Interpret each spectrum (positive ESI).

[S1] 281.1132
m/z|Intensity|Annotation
56.0500|29|
83.0605|31|C4H7N2+ (loss of C9H10O5)
84.0445|165|C4H6NO+ (loss of C9H11NO4)
87.0442|23|C4H7O2+ (loss of C9H10N2O3)
87.0554|23|
101.0710|36|C4H9N2O+ (loss of C9H8O4)
104.0529|40|
107.0492|195|C7H7O+ (loss of C6H10N2O4)
120.0809|135|C8H10N+ (loss of C5H7NO5)
129.0661|133|C5H9N2O2+ (loss of C8H8O3)
130.0502|1000|C5H8NO3+ (loss of C8H9NO2)
131.0535|71|
135.0443|29|C8H7O2+ (loss of C5H10N2O3)
147.0766|100|C5H11N2O3+ (loss of C8H6O2)
152.0708|133|C8H10NO2+ (loss of C5H7NO3)
166.0863|26|
175.0868|50|
177.1025|64|
182.0815|20|
200.0711|74|
221.0921|30|
246.0760|40|
263.1025|23|C13H15N2O4+ (loss of H2O)
Interpretation: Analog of FA 9:4 amide of glutamine; mass difference +1.9793, +O -CH2. (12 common, 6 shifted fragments) That gives C13H16N2O5 ([M+H]+). Treat the relationship as a lead only. Retention 0.9 min.

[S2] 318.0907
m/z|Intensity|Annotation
72.0811|32|
84.0445|26|
86.0965|80|
89.1074|31|
96.0444|37|
102.0550|33|
106.0652|23|
124.0395|22|
124.0759|42|C7H10NO+ (loss of C8H6N2O2S)
132.1022|63|
134.0603|100|C8H8NO+ (loss of C7H8N2O2S)
135.0556|99|C7H7N2O+ (loss of C8H9NO2S)
135.0680|31|
141.0661|92|C6H9N2O2+ (loss of C9H7NOS)
143.1181|22|
147.0557|20|
159.0764|96|C6H11N2O3+ (loss of C9H5NS)
166.0197|163|C7H6N2OS+•
166.0321|103|C8H8NOS+ (loss of C7H8N2O2)
167.0276|214|C7H7N2OS+ (loss of C8H9NO2)
173.1286|70|
178.0449|30|
184.0431|26|
187.0716|67|
201.1239|24|
267.1002|41|
300.0800|1000|C15H14N3O2S+ (loss of H2O)
301.0834|190|
302.0744|30|
318.0906|238|C15H16N3O3S+ precursor
Interpretation: Ion C15H16N3O3S+, likely [M+H]+ of C15H15N3O3S; structure open. Class: Benzimidazoles. Retention 0.9 min.
Candidates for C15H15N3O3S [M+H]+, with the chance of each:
- Cc1c(CSc2nc3ccc(O)cc3[nH]2)[nH]cc(CO)c1=O (in silico), p=10%
- something else, p=90%

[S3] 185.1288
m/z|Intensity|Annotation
98.0601|57|C5H8NO+ (loss of C4H9NO)
100.0757|71|C5H10NO+ (loss of C4H7NO)
125.1076|283|C7H13N2+ (loss of C2H4O2)
126.0916|1000|C7H12NO+ (loss of C2H5NO)
127.0949|80|
143.1181|139|C7H15N2O+ (loss of C2H2O)
185.1288|214|C9H17N2O2+ precursor
Interpretation: Ion formula C9H17N2O2+; adduct and structure open. Class: Pyrrolidines. Retention 0.7 min.

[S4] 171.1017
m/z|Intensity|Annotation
55.0547|49|C4H7+ (loss of C5H8O3)
57.0340|24|C3H5O+ (loss of C6H10O2)
67.0546|26|C5H7+ (loss of C4H8O3)
71.0495|43|C4H7O+ (loss of C5H8O2)
72.0811|25|
79.0544|36|C6H7+ (loss of C3H8O3)
81.0336|29|C5H5O+ (loss of C4H10O2)
81.0701|90|C6H9+ (loss of C3H6O3)
83.0493|25|C5H7O+ (loss of C4H8O2)
83.0857|63|C6H11+ (loss of C3H4O3)
85.0649|93|C5H9O+ (loss of C4H6O2)
89.0709|22|
93.0699|59|C7H9+ (loss of C2H6O3)
95.0492|29|C6H7O+ (loss of C3H8O2)
95.0856|24|C7H11+ (loss of C2H4O3)
97.0649|29|C6H9O+ (loss of C3H6O2)
99.0441|36|C5H7O2+ (loss of C4H8O)
100.1121|100|
107.0856|85|C8H11+ (loss of CH2O2 + H2O)
109.0650|76|C7H9O+ (loss of C2H6O2)
111.0443|38|C6H7O2+ (loss of C3H8O)
111.0806|1000|C7H11O+ (loss of C2H4O2)
112.0839|77|
125.0600|42|C7H9O2+ (loss of C2H6O)
125.0963|84|C8H13O+ (loss of CH2O2)
126.0917|38|
127.0756|70|C7H11O2+ (loss of C2H4O)
129.1025|43|
130.9668|51|
137.0600|63|
148.9771|52|
153.0547|24|
153.0912|222|C9H13O2+ (loss of H2O)
154.0865|28|
154.0940|23|
171.1017|218|C9H15O3+ precursor
Interpretation: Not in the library, but it fragments like 6-[(2Z)-pent-2-en-1-yl]oxan-2-one (CCC=CCC1CCCC(=O)O1) offset by +1.9793 = +O -CH2. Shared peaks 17, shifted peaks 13. Formula C9H14O3, [M+H]+. Treat the relationship as a lead only. Retention 0.7 min.

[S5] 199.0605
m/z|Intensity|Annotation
74.0967|44|
80.0496|60|
85.0285|85|C4H5O2+ (loss of C5H6O3)
86.0601|40|
88.9684|37|
93.0700|45|C7H9+ (loss of C2H2O5)
94.0413|40|
95.0492|300|C6H7O+ (loss of C3H4O4)
109.0648|57|C7H9O+ (loss of C2H2O4)
111.0806|46|C7H11O+ (loss of C2O4)
123.0442|214|C7H7O2+ (loss of C2H4O3)
125.0598|39|
127.0392|60|C6H7O3+ (loss of C3H4O2)
128.9509|143|
131.9745|69|
135.0807|58|
135.9457|45|
136.0761|91|
137.0601|144|C8H9O2+ (loss of CH2O3)
140.0471|1000|C7H8O3+•
140.0709|54|
141.0504|107|
146.9615|65|
153.0911|49|
154.0864|44|
155.0704|334|C8H11O3+ (loss of CO2)
158.0027|37|
158.9613|59|
164.0705|104|
165.0547|204|
176.9739|52|
177.0678|43|
181.0499|53|C9H9O4+ (loss of H2O)
181.0862|37|
182.0815|113|
183.0654|139|
Interpretation: Ion formula C9H11O5+; adduct and structure open. Retention 0.9 min.

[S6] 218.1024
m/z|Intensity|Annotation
60.0448|21|
71.0495|124|C4H7O+ (loss of C5H9NO4)
72.0811|27|
84.0445|339|C4H6NO+ (loss of C5H10O4)
85.0285|29|
85.0478|21|
87.0441|29|
99.0441|23|
100.0758|34|
102.0550|265|C4H8NO2+ (loss of C5H8O3)
112.0758|34|
119.0857|21|
121.0649|49|C8H9O+ (loss of CH7NO4)
125.0599|35|
130.0502|1000|C5H8NO3+ (loss of C4H8O2)
131.0535|44|
132.1023|23|
139.0759|36|
140.0708|31|
143.0705|57|C7H11O3+ (loss of C2H5NO2)
148.0607|619|C5H10NO4+ (loss of C4H6O)
149.0590|40|
149.0651|35|
154.0863|35|
154.9419|39|
158.0814|39|
167.0704|82|
172.0970|26|
172.1334|69|
172.9431|30|
172.9525|88|
185.0812|185|
199.1162|56|
200.0922|31|
203.0921|22|
218.1014|32|C9H16NO5+ precursor
Interpretation: Ion C9H16NO5+, likely [M+H]+ of C9H15NO5; structure open. Class: Carboxylic acids and derivatives. Retention 0.8 min.
Candidates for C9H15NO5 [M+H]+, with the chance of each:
- 2-(butanoylamino)pentanedioic acid, CCCC(=O)NC(CCC(=O)O)C(=O)O, p=42%
- something else, p=58%

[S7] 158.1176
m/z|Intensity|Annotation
55.0547|47|C4H7+ (loss of C4H9NO2)
55.9349|72|
72.0810|30|
72.9374|51|
78.9972|22|
81.0700|26|
82.0653|27|
83.0492|161|C5H7O+ (loss of C3H9NO)
88.9685|24|
90.9477|36|
97.0076|66|
99.0441|50|C5H7O2+ (loss of C3H9N)
99.0804|22|
106.9920|163|
107.9505|24|
111.9684|22|
112.0758|23|
112.1122|145|C7H14N+ (loss of CH2O2)
113.9638|277|
114.0915|143|C6H12NO+ (loss of C2H4O)
125.0027|160|
128.9509|115|
130.0654|33|
131.9745|74|
132.0810|46|
135.9456|50|
140.1073|1000|C8H14NO+ (loss of H2O)
141.1105|90|
141.9588|24|
146.9615|41|
158.1176|379|C8H16NO2+ precursor
Interpretation: Ion formula C8H16NO2+; adduct and structure open. Retention 1.0 min.

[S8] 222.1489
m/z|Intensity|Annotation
55.0547|78|C4H7+ (loss of C9H13NO2)
59.0496|11|
83.0492|28|C5H7O+ (loss of C8H13NO)
101.0598|120|C5H9O2+ (loss of C8H11N)
122.0966|513|C8H12N+ (loss of C5H8O2)
123.0999|50|
136.0760|18|
222.1488|1000|C13H20NO2+ precursor
Interpretation: Ion formula C13H20NO2+; adduct and structure open. Retention 1.2 min.
Candidates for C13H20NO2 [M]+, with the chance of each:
- Cc1cc(C)[n+](CCCCC(=O)O)c(C)c1 (in silico), p=14%
- something else, p=86%

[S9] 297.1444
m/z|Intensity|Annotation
55.0552|117|C4H7+
83.0498|68|C5H7O+
87.0446|39|
91.0547|28|
101.0598|222|C5H9O2+ (loss of C9H12N2O3)
120.0810|97|C8H10N+ (loss of C6H11NO5)
131.0578|40|
132.0810|48|C9H10N+ (loss of C5H11NO5)
136.0761|60|C8H10NO+ (loss of C6H11NO4)
144.0810|37|
151.0867|92|C8H11N2O+ (loss of C6H10O4)
158.0752|24|
161.0715|26|
166.0868|30|
178.0864|57|C10H12NO2+ (loss of C4H9NO3)
179.0817|489|C9H11N2O2+ (loss of C5H10O3)
180.0853|49|
193.0980|25|
194.0816|75|C10H12NO3+ (loss of C4H9NO2)
197.0385|37|
216.1021|27|
221.0920|68|C11H13N2O3+ (loss of C3H8O2)
222.0762|114|C11H12NO4+ (loss of C3H9NO)
234.1125|207|C13H16NO3+ (loss of CH5NO2)
239.1024|46|C11H15N2O4+ (loss of C3H6O)
246.0759|38|
251.1389|48|C13H19N2O3+ (loss of CH2O2)
252.1239|34|
261.1235|27|
262.1072|131|C14H16NO4+ (loss of H2O + NH3)
264.0868|90|
279.1339|1000|C14H19N2O4+ (loss of H2O)
280.1179|225|C14H18NO5+ (loss of NH3)
280.1371|174|
281.1207|28|
297.1443|549|C14H21N2O5+ precursor
Interpretation: Best ion formula, uncertain: C14H21N2O5+. This ion alone may not settle the call. Retention 0.7 min.

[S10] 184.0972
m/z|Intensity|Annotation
70.0654|42|C4H8N+ (loss of C5H6O3)
82.0652|22|
84.0445|32|
84.9598|23|
85.0285|39|
85.0649|25|
93.0699|27|
95.0491|24|
95.0855|28|
97.0649|21|
98.0600|34|
100.0757|181|C5H10NO+ (loss of C4H4O2)
109.0649|37|
110.0965|42|C7H12N+ (loss of C2H2O3)
112.0759|21|
113.0598|26|
113.9639|36|
114.9564|22|
117.9798|22|
121.0650|75|C8H9O+ (loss of CH5NO2)
125.0600|23|
125.1075|86|
126.0916|311|C7H12NO+ (loss of C2H2O2)
138.0916|1000|C8H12NO+ (loss of CH2O2)
139.0757|31|
139.0949|78|
141.0549|66|C7H9O3+ (loss of C2H5N)
143.1181|44|
166.0864|171|C9H12NO2+ (loss of H2O)
184.0970|125|C9H14NO3+ precursor
Interpretation: Ion formula C9H14NO3+; adduct and structure open. Retention 0.8 min.

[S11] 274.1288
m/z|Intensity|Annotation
55.0548|91|C4H7+
70.0655|94|C4H8N+
72.0811|142|C4H10N+
84.0810|90|C5H10N+ (loss of C7H10O6)
86.0601|97|C4H8NO+ (loss of C8H12O5)
86.0964|231|C5H12N+ (loss of C7H8O6)
87.0442|107|C4H7O2+ (loss of C8H13NO4)
96.0444|87|C5H6NO+ (loss of C7H14O5)
98.0604|86|C5H8NO+ (loss of C7H12O5)
100.0758|98|C5H10NO+ (loss of C7H10O5)
101.0598|261|C5H9O2+ (loss of C7H11NO4)
102.0549|72|C4H8NO2+ (loss of C8H12O4)
111.0444|65|C6H7O2+ (loss of C6H13NO4)
113.9638|73|
116.0710|104|C5H10NO2+ (loss of C7H10O4)
128.0711|87|C6H10NO2+ (loss of C6H10O4)
132.0661|97|C5H10NO3+ (loss of C7H10O3)
138.0918|111|C8H12NO+ (loss of C4H8O5)
156.1023|95|C8H14NO2+ (loss of C4H6O4)
157.1339|199|
172.9527|75|
184.0974|389|C9H14NO3+ (loss of C3H6O3)
188.0715|78|C11H10NO2+ (loss of CH10O4)
196.0976|203|C10H14NO3+ (loss of C2H6O3)
205.0883|75|
210.0765|89|C10H12NO4+ (loss of C2H8O2)
212.0919|391|C10H14NO4+ (loss of C2H6O2)
214.1082|73|C10H16NO4+ (loss of C2H4O2)
229.9277|66|
230.1026|135|C10H16NO5+ (loss of C2H4O)
232.1179|105|C10H18NO5+ (loss of C2H2O)
238.1078|185|C12H16NO4+ (loss of 2 H2O)
241.1074|70|
244.1084|89|
256.1180|337|C12H18NO5+ (loss of H2O)
274.1285|1000|C12H20NO6+ precursor
Interpretation: Ion formula C12H20NO6+; adduct and structure open. Retention 1.1 min.

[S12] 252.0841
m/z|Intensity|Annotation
55.0547|94|C4H7+ (loss of C6H8NNaO5)
59.0496|113|C3H7O+ (loss of C7H8NNaO4)
70.0655|34|
83.0493|35|
84.0809|46|C5H10N+ (loss of C5H5NaO5)
86.0602|83|C4H8NO+ (loss of C6H7NaO4)
86.0965|37|
87.0441|360|C4H7O2+ (loss of C6H8NNaO3)
89.0597|560|C4H9O2+ (loss of C6H6NNaO3)
99.0440|35|
100.0758|37|
101.0598|168|C5H9O2+ (loss of C5H6NNaO3)
103.0390|1000|C4H7O3+ (loss of C6H8NNaO2)
103.0755|116|C5H11O2+ (loss of C5H4NNaO3)
120.0809|64|C8H10N+ (loss of C2H5NaO5)
121.0862|245|C5H13O3+ (loss of C5H2NNaO2)
131.0704|191|C6H11O3+ (loss of C4H4NNaO2)
133.0862|367|C6H13O3+ (loss of C4H2NNaO2)
136.0760|65|C8H10NO+ (loss of C2H5NaO4)
140.0344|197|C6H6NO3+ (loss of C4H9NaO2)
147.0655|57|C6H11O4+ (loss of C4H4NNaO)
151.0966|34|
152.0708|197|C8H10NO2+ (loss of C2H5NaO3)
152.1071|47|
154.0500|233|C7H8NO3+ (loss of C3H7NaO2)
161.0599|31|
184.9302|30|
191.0916|47|
192.1024|59|
207.1231|133|
208.0972|133|
218.0813|38|
235.1075|41|
235.1439|109|
236.0915|77|
252.0844|505|C10H15NNaO5+ precursor
Interpretation: Ion formula C10H15NNaO5+; adduct and structure open. Class: Carboxylic acids and derivatives. This ion alone may not settle the call. Retention 1.0 min.

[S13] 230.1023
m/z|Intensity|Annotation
55.0547|46|C4H7+ (loss of C6H9NO5)
69.0702|21|
70.0654|122|C4H8N+ (loss of C6H8O5)
72.0810|355|C4H10N+ (loss of C6H6O5)
84.0445|41|C4H6NO+ (loss of C6H10O4)
86.0965|683|C5H12N+ (loss of C5H4O5)
87.0998|50|
89.0419|39|
100.0757|101|C5H10NO+ (loss of C5H6O4)
101.0598|62|C5H9O2+ (loss of C5H7NO3)
104.0528|52|
114.0374|136|
116.0707|1000|C5H10NO2+ (loss of C5H6O3)
117.0740|93|
118.0864|35|
138.0916|525|C8H12NO+ (loss of C2H4O4)
139.0948|42|
142.0500|22|
166.0863|384|C9H12NO2+ (loss of CH2O2 + H2O)
167.0896|35|
183.1129|32|
184.0971|920|C9H14NO3+ (loss of CH2O2)
185.1005|109|
212.0919|382|C10H14NO4+ (loss of H2O)
213.0956|33|
Interpretation: Ion formula C10H16NO5+; adduct and structure open. Class: Carboxylic acids and derivatives. Retention 1.0 min.

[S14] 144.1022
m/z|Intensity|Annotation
58.0656|26|
69.0338|23|
69.0702|30|
70.0654|25|
71.0494|65|C4H7O+ (loss of C3H7NO)
72.0811|30|
79.0544|26|
81.0336|33|
81.0700|155|C6H9+ (loss of CH5NO2)
84.0445|24|
84.9598|231|
85.0285|167|C4H5O2+ (loss of C3H9N)
85.0649|63|C5H9O+ (loss of C2H5NO)
86.0965|85|C5H12N+ (loss of C2H2O2)
97.0649|38|
98.0601|98|C5H8NO+ (loss of C2H6O)
98.0965|135|C6H12N+ (loss of CH2O2)
99.0441|220|C5H7O2+ (loss of C2H7N)
100.0757|23|
100.1121|145|C6H14N+ (loss of CO2)
102.9703|34|
109.0650|38|
114.1153|41|
121.9664|26|
122.0194|102|
126.0916|1000|C7H12NO+ (loss of H2O)
127.0392|63|
127.0756|287|C7H11O2+ (loss of NH3)
127.0948|76|
144.1021|802|C7H14NO2+ precursor
Interpretation: Ion formula C7H14NO2+; adduct and structure open. Retention 0.6 min.

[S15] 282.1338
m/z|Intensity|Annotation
55.0547|44|C4H7+
64.0878|20|
68.9058|21|
70.0654|25|
72.0811|57|C4H10N+
83.0491|24|
83.0605|34|
84.0809|44|C5H10N+ (loss of C9H10O5)
87.0441|33|
100.0758|113|C5H10NO+ (loss of C9H10O4)
101.0598|373|C5H9O2+ (loss of C9H11NO3)
103.0390|59|C4H7O3+ (loss of C10H13NO2)
107.0492|30|
110.0176|20|
116.0706|33|
118.0864|1000|C5H12NO2+ (loss of C9H8O3)
119.0899|56|
123.0442|27|
130.0500|42|C5H8NO3+ (loss of C9H12O2)
133.0320|25|
137.0600|33|
140.0712|24|
148.0611|29|
164.0706|22|
165.0547|644|C9H9O3+ (loss of C5H11NO2)
166.0579|64|
168.0657|56|C8H10NO3+ (loss of C6H10O2)
182.0813|33|
183.1128|59|
190.0864|51|C11H12NO2+ (loss of C3H8O3)
238.1072|103|C12H16NO4+ (loss of C2H4O)
264.1234|23|
282.1336|607|C14H20NO5+ precursor
Interpretation: Best ion formula, uncertain: C14H20NO5+. Retention 1.2 min.

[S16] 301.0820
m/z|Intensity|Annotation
70.0654|40|
72.0810|20|
84.0809|33|
86.0965|165|
112.0758|24|
116.0709|53|
129.1024|22|
140.0710|21|
144.1022|20|
157.1333|18|
199.1810|38|
227.0815|38|C13H11N2O2+ (loss of C2H2O3)
255.0765|78|C14H11N2O3+ (loss of CH2O2)
283.0713|885|C15H11N2O4+ (loss of H2O)
284.0747|175|
301.0818|1000|C15H13N2O5+ precursor
Interpretation: Ion C15H13N2O5+, likely [M+H]+ of C15H12N2O5; structure open. Retention 1.3 min.
Candidates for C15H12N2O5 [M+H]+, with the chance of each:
- CN(C)c1ccc2nc3c(C(=O)O)cc(=O)c(O)c-3oc2c1, p=44%
- something else, p=56%

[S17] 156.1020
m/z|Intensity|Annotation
55.0183|56|C3H3O+ (loss of C5H11NO)
56.0499|21|
69.0339|25|
69.0702|34|
71.0495|21|
72.0810|39|
78.9972|50|
79.0214|25|
83.0129|21|
84.0809|50|C5H10N+ (loss of C3H4O2)
87.0441|42|C4H7O2+ (loss of C4H7N)
93.0700|35|
94.0414|87|
95.0492|34|
97.0077|90|
97.0285|33|
97.0649|1000|C6H9O+ (loss of C2H5NO)
98.0682|40|
99.0441|47|C5H7O2+ (loss of C3H7N)
106.9920|255|
111.0442|29|
111.0806|170|C7H11O+ (loss of CH3NO)
111.9685|26|
112.0758|725|C6H10NO+ (loss of C2H4O)
113.0791|51|
125.0027|262|
129.1024|31|
131.0640|69|
138.0916|41|C8H12NO+ (loss of H2O)
139.0757|157|C8H11O2+ (loss of NH3)
156.1019|95|C8H14NO2+ precursor
Interpretation: Ion formula C8H14NO2+; adduct and structure open. Retention 0.8 min.

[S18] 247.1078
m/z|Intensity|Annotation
56.0499|62|C3H6N+ (loss of C10H9NO3)
60.0447|67|C2H6NO+ (loss of C11H9NO2)
70.0654|62|C4H8N+ (loss of C9H7NO3)
72.0810|147|C4H10N+ (loss of C9H5NO3)
83.0492|75|C5H7O+ (loss of C8H8N2O2)
86.0965|438|
95.0490|67|C6H7O+ (loss of C7H8N2O2)
100.0756|76|C5H10NO+ (loss of C8H5NO2)
102.0551|87|C4H8NO2+ (loss of C9H7NO)
104.0528|93|
107.0493|259|C7H7O+ (loss of C6H8N2O2)
112.0757|129|C6H10NO+ (loss of C7H5NO2)
116.0708|205|C5H10NO2+ (loss of C8H5NO)
118.0865|117|
121.0649|72|C8H9O+ (loss of C5H6N2O2)
124.0873|115|
125.0057|72|
132.0809|71|C9H10N+ (loss of C4H5NO3)
132.1021|80|
134.0815|164|
135.0444|112|C8H7O2+ (loss of C5H8N2O)
138.0916|72|C8H12NO+ (loss of C5H3NO2)
153.0549|146|C8H9O3+ (loss of C5H6N2)
156.1019|440|
160.0757|1000|C10H10NO+ (loss of C3H5NO2)
161.0791|104|
167.1069|69|
171.0652|161|
184.0428|69|
184.0971|207|
195.0658|90|
201.1026|451|C12H13N2O+ (loss of CH2O2)
202.1072|210|
230.1033|97|
231.0686|227|
247.1076|892|C13H15N2O3+ precursor
Interpretation: Ion C13H15N2O3+, likely [M+H]+ of C13H14N2O3; structure open. Retention 0.8 min.
